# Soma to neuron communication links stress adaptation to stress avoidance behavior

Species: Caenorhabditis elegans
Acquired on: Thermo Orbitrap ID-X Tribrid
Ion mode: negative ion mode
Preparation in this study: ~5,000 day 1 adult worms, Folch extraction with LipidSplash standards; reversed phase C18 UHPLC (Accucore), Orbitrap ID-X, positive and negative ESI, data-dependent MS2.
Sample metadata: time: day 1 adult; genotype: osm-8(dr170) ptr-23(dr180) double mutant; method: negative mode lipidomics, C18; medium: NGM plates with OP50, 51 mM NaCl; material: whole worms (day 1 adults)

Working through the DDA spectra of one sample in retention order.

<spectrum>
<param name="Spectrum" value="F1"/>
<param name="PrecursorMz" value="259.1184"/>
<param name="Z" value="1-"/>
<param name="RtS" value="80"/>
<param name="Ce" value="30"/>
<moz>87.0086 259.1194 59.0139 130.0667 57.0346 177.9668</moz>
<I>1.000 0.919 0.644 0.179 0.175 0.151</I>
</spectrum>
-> The ion is C12H19O6-.
Peak assignments: m/z 57.0346 C3H5O-; m/z 59.0139 C2H3O2-; m/z 87.0086 C3H3O3- (C9H16O3 lost); m/z 259.1194 C12H19O6- precursor

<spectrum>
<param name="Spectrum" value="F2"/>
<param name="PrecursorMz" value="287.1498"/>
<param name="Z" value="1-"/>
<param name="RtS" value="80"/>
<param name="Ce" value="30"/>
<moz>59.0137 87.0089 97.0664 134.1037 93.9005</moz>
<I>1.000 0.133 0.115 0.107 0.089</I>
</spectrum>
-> The ion is C14H23O6-.
Peak assignments: m/z 59.0137 C2H3O2-; m/z 87.0089 C3H3O3-; m/z 97.0664 C6H9O- (C8H14O5 lost)

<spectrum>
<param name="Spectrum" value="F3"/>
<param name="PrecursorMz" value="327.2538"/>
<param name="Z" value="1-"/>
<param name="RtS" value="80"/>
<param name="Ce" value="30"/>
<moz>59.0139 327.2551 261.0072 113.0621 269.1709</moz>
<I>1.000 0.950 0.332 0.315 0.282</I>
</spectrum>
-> The ion is C19H35O4-.
Peak assignments: m/z 59.0139 C2H3O2-; m/z 327.2551 C19H35O4- precursor
